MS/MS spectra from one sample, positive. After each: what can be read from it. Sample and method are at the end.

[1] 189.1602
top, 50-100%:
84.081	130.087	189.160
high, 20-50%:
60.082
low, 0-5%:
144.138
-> The ion is C9H21N2O2+. Likely class: Carboxylic acids and derivatives. RT 44 s.
Peak assignments: 60.082: C3H10N+; 84.081: C5H10N+; 130.087: C6H12NO2+ (loss of C3H9N); 189.160: C9H21N2O2+ precursor

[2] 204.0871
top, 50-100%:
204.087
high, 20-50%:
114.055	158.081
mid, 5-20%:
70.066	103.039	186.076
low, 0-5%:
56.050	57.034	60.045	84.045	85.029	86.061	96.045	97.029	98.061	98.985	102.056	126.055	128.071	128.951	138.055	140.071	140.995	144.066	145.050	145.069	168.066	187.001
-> The ion is C8H14NO5+. RT 53 s.
Peak assignments: 60.045: C2H6NO+; 70.066: C4H8N+; 85.029: C4H5O2+; 102.056: C4H8NO2+; 103.039: C4H7O3+; 114.055: C5H8NO2+ (loss of C3H6O3); 126.055: C6H8NO2+ (loss of C2H6O3); 138.055: C7H8NO2+ (loss of CH6O3); 140.071: C7H10NO2+ (loss of CH2O2 + H2O); 144.066: C6H10NO3+ (loss of C2H4O2); 158.081: C7H12NO3+ (loss of CH2O2); 168.066: C8H10NO3+ (loss of 2 H2O); 186.076: C8H12NO4+ (loss of H2O); 204.087: C8H14NO5+ precursor

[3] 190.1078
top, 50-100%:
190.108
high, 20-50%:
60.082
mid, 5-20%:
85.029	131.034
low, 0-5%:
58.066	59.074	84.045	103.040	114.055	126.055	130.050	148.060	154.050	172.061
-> The ion is C8H16NO4+. RT 55 s.
Peak assignments: 60.082: C3H10N+; 85.029: C4H5O2+; 103.040: C4H7O3+ (loss of C4H9NO); 114.055: C5H8NO2+ (loss of C3H8O2); 126.055: C6H8NO2+ (loss of C2H8O2); 130.050: C5H8NO3+ (loss of C3H8O); 131.034: C5H7O4+ (loss of C3H9N); 190.108: C8H16NO4+ precursor

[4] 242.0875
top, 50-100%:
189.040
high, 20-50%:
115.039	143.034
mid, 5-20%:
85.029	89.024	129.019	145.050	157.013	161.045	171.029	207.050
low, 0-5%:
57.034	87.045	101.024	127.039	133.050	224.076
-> Likely formula C7H12O8 ([M+NH4]+, ion C7H16NO8+). RT 56 s.
Peak assignments: 85.029: C4H5O2+; 89.024: C3H5O3+; 101.024: C4H5O3+; 115.039: C5H7O3+; 129.019: C5H5O4+; 143.034: C6H7O4+ (loss of CH9NO4); 145.050: C6H9O4+ (loss of CH7NO4); 157.013: C6H5O5+ (loss of CH11NO3); 161.045: C6H9O5+ (loss of CH7NO3); 171.029: C7H7O5+ (loss of H9NO3); 189.040: C7H9O6+ (loss of 2 H2O + NH3); 207.050: C7H11O7+ (loss of H2O + NH3)
Possible structures for C7H12O8 [M+NH4]+ (probability): 2,3,5-trihydroxy-4-methoxyhexanedioic acid, COC(C(O)C(=O)O)C(O)C(O)C(=O)O, p=0.07; 3,4,5,6-tetrahydroxy-4-methoxyoxane-2-carboxylic acid, COC1(O)C(O)C(O)OC(C(=O)O)C1O, p=0.04; 3,4,5,6-tetrahydroxy-3-methoxyoxane-2-carboxylic acid, COC1(O)C(C(=O)O)OC(O)C(O)C1O, p=0.04; 2,3,4-trihydroxy-5-methoxyhexanedioic acid, COC(C(=O)O)C(O)C(O)C(O)C(=O)O (in silico), p=0.03; none of these, p=0.82

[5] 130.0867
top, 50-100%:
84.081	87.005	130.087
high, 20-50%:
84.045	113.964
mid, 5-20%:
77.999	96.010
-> Likely formula C6H11NO2 ([M+H]+, ion C6H12NO2+). RT 56 s.
Peak assignments: 84.045: C4H6NO+ (loss of C2H6O); 84.081: C5H10N+ (loss of CH2O2); 130.087: C6H12NO2+ precursor
Possible structures for C6H11NO2 [M+H]+ (probability): Pipecolic acid, O=C(O)C1CCCCN1, p=0.32; N-Methyl-L-proline, CN1CCCC1C(=O)O, p=0.04; 4-Methyl-2-pyroolidine carboxylic acid, CC1CNC(C(=O)O)C1, p=0.04; none of these, p=0.60

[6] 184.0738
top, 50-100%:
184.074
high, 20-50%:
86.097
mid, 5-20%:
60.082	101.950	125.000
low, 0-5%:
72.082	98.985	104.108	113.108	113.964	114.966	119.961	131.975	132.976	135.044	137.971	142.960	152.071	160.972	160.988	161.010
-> The ion is C5H15NO4P+. RT 56 s.
Peak assignments: 60.082: C3H10N+; 72.082: C4H10N+; 86.097: C5H12N+ (loss of H3PO4); 125.000: C2H6O4P+ (loss of C3H9N); 184.074: C5H15NO4P+ precursor

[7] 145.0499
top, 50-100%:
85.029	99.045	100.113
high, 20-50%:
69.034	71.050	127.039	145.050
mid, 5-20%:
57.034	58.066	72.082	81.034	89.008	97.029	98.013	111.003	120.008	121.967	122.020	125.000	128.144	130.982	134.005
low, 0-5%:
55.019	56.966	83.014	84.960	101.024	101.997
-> The ion is C6H9O4+. Another ion of the same compound would help confirm this. RT 64 s.
Peak assignments: 55.019: C3H3O+ (loss of C3H6O3); 57.034: C3H5O+ (loss of C3H4O3); 69.034: C4H5O+ (loss of C2H4O3); 71.050: C4H7O+ (loss of C2H2O3); 81.034: C5H5O+ (loss of CH2O2 + H2O); 83.014: C4H3O2+ (loss of C2H6O2); 85.029: C4H5O2+ (loss of C2H4O2); 97.029: C5H5O2+ (loss of CH4O2); 99.045: C5H7O2+ (loss of CH2O2); 127.039: C6H7O3+ (loss of H2O); 145.050: C6H9O4+ precursor

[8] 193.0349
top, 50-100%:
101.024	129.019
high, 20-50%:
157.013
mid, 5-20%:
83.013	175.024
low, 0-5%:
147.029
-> Likely formula C6H8O7 ([M+H]+, ion C6H9O7+). RT 64 s.
Peak assignments: 83.013: C4H3O2+; 101.024: C4H5O3+ (loss of C2H4O4); 129.019: C5H5O4+ (loss of CH2O2 + H2O); 157.013: C6H5O5+ (loss of 2 H2O); 175.024: C6H7O6+ (loss of H2O)
Possible structures for C6H8O7 [M+H]+ (probability): 3-hydroxypropane-1,1,3-tricarboxylic acid, O=C(O)C(O)CC(C(=O)O)C(=O)O, p=0.12; Isocitric acid, O=C(O)CC(C(=O)O)C(O)C(=O)O, p=0.12; 2-(formyloxymethyl)-3-hydroxybutanedioic acid, O=COCC(C(=O)O)C(O)C(=O)O, p=0.07; Citric acid, O=C(O)CC(O)(CC(=O)O)C(=O)O, p=0.07; 5-dehydro-4-deoxy-glucaric acid, O=C(O)C(=O)CC(O)C(O)C(=O)O, p=0.06; none of these, p=0.56

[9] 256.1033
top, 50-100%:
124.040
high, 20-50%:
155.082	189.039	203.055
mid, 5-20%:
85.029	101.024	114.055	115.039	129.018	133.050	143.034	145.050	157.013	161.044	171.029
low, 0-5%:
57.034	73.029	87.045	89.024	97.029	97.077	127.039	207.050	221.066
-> The ion is C8H18NO8+. RT 66 s.
Peak assignments: 57.034: C3H5O+; 85.029: C4H5O2+; 101.024: C4H5O3+; 115.039: C5H7O3+; 129.018: C5H5O4+; 133.050: C5H9O4+; 143.034: C6H7O4+; 145.050: C6H9O4+; 157.013: C6H5O5+ (loss of C2H13NO3); 161.044: C6H9O5+ (loss of C2H9NO3); 171.029: C7H7O5+ (loss of CH11NO3); 189.039: C7H9O6+ (loss of CH9NO2); 203.055: C8H11O6+ (loss of 2 H2O + NH3); 221.066: C8H13O7+ (loss of H2O + NH3)

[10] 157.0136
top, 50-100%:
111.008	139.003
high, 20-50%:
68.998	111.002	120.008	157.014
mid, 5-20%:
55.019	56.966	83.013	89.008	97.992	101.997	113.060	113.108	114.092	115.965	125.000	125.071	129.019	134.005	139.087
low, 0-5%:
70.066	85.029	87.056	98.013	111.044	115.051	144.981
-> The ion is C6H5O5+. May be an in-source fragment. RT 66 s.
Peak assignments: 55.019: C3H3O+; 68.998: C3HO2+ (loss of C3H4O3); 83.013: C4H3O2+ (loss of C2H2O3); 85.029: C4H5O2+ (loss of C2O3); 111.008: C5H3O3+ (loss of CH2O2); 129.019: C5H5O4+ (loss of CO); 157.014: C6H5O5+ precursor

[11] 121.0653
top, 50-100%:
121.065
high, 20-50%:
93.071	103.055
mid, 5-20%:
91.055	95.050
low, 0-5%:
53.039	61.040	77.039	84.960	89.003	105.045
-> The ion is C8H9O+. RT 69 s.
Peak assignments: 91.055: C7H7+ (loss of CH2O); 93.071: C7H9+ (loss of CO); 95.050: C6H7O+ (loss of C2H2); 103.055: C8H7+ (loss of H2O); 121.065: C8H9O+ precursor

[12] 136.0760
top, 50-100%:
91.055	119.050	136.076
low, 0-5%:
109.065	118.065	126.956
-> The ion is C8H10NO+. May be an in-source fragment. RT 70 s.
Peak assignments: 91.055: C7H7+ (loss of CH3NO); 118.065: C8H8N+ (loss of H2O); 119.050: C8H7O+ (loss of NH3); 136.076: C8H10NO+ precursor

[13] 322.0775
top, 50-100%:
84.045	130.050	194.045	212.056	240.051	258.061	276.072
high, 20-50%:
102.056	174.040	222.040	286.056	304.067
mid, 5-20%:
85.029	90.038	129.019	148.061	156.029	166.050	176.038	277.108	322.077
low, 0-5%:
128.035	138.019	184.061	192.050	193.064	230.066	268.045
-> Likely formula C11H15NO10 ([M+H]+, ion C11H16NO10+). RT 70 s.
Peak assignments: 84.045: C4H6NO+; 85.029: C4H5O2+; 102.056: C4H8NO2+; 128.035: C5H6NO3+; 129.019: C5H5O4+; 130.050: C5H8NO3+; 148.061: C5H10NO4+; 156.029: C6H6NO4+; 166.050: C8H8NO3+; 174.040: C6H8NO5+; 194.045: C9H8NO4+; 212.056: C9H10NO5+; 222.040: C10H8NO5+; 230.066: C9H12NO6+ (loss of C2H4O4); 240.051: C10H10NO6+ (loss of CH6O4); 258.061: C10H12NO7+ (loss of CH2O2 + H2O); 268.045: C11H10NO7+ (loss of 3 H2O); 276.072: C10H14NO8+ (loss of CH2O2); 286.056: C11H12NO8+ (loss of 2 H2O); 304.067: C11H14NO9+ (loss of H2O); 322.077: C11H16NO10+ precursor
Possible structures for C11H15NO10 [M+H]+ (probability): O=C(O)CCC(NC(=O)CC(O)(CC(=O)O)C(=O)O)C(=O)O, p=0.30; O=C(O)CCC(NC(=O)C(O)(CC(=O)O)CC(=O)O)C(=O)O, p=0.23; NC(CCC(=O)O)C(=O)OC(CC(=O)O)(CC(=O)O)C(=O)O, p=0.05; none of these, p=0.42

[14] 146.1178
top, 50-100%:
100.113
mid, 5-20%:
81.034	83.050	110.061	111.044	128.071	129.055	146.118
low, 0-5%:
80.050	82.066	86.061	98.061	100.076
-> The ion is C7H16NO2+. RT 72 s.
Peak assignments: 83.050: C5H7O+ (loss of C2H9NO); 100.113: C6H14N+ (loss of CH2O2); 146.118: C7H16NO2+ precursor

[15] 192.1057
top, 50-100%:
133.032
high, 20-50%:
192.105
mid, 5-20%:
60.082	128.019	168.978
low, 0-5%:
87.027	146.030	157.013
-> The ion is C8H18NO2S+. RT 73 s.
Peak assignments: 60.082: C3H10N+; 133.032: C5H9O2S+ (loss of C3H9N); 192.105: C8H18NO2S+ precursor
Possible structures for C8H18NO2S [M]+ (probability): [(1S)-1-carboxy-3-methylsulfanylpropyl]-trimethylazanium, CSCCC(C(=O)O)[N+](C)(C)C, p=0.30; none of these, p=0.70

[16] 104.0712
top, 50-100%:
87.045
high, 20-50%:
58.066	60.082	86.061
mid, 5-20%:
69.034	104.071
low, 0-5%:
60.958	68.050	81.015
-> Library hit: gamma-Aminobutyric acid; C4H9NO2; [M+H]+; NCCCC(=O)O. RT 73 s.
Peak assignments: 60.082: C3H10N+ (loss of CO2); 68.050: C4H6N+ (loss of 2 H2O); 69.034: C4H5O+ (loss of H2O + NH3); 86.061: C4H8NO+ (loss of H2O); 87.045: C4H7O2+ (loss of NH3); 104.071: C4H10NO2+ precursor

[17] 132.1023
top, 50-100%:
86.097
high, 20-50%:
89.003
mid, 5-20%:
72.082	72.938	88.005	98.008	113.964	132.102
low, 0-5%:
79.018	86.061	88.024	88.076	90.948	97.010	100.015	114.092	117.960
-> Likely formula C6H13NO2 ([M+H]+, ion C6H14NO2+). Likely class: Carboxylic acids and derivatives. RT 79 s.
Peak assignments: 72.082: C4H10N+ (loss of C2H4O2); 86.097: C5H12N+ (loss of CH2O2); 132.102: C6H14NO2+ precursor
Possible structures for C6H13NO2 [M+H]+ (probability): Leucine, CC(C)CC(N)C(=O)O, p=0.13; Isoleucine, CCC(C)C(N)C(=O)O, p=0.06; Norleucine, CCCCC(N)C(=O)O, p=0.04; none of these, p=0.77

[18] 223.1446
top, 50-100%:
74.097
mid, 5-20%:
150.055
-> The ion is C12H19N2O2+. RT 81 s.
Peak assignments: 74.097: C4H12N+; 150.055: C8H8NO2+ (loss of C4H11N)

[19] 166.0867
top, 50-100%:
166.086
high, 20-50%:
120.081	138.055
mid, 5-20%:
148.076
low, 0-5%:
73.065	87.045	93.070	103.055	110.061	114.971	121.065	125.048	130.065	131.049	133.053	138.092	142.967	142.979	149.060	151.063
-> Likely formula C9H11NO2 ([M+H]+, ion C9H12NO2+). RT 84 s.
Peak assignments: 103.055: C8H7+ (loss of CH5NO2); 110.061: C6H8NO+ (loss of C3H4O); 120.081: C8H10N+ (loss of CH2O2); 121.065: C8H9O+ (loss of CH3NO); 125.048: C6H7NO2+•; 130.065: C9H8N+ (loss of 2 H2O); 131.049: C9H7O+ (loss of H2O + NH3); 138.055: C7H8NO2+ (loss of C2H4); 148.076: C9H10NO+ (loss of H2O); 149.060: C9H9O2+ (loss of NH3); 151.063: C8H9NO2+•; 166.086: C9H12NO2+ precursor

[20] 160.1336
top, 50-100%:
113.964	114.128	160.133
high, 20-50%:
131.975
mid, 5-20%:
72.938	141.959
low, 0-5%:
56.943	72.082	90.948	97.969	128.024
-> The ion is C8H18NO2+. RT 86 s.
Peak assignments: 114.128: C7H16N+ (loss of CH2O2); 160.133: C8H18NO2+ precursor

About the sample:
Species: Piper betle
Instrument: Q Exactive
Material: stem
Project: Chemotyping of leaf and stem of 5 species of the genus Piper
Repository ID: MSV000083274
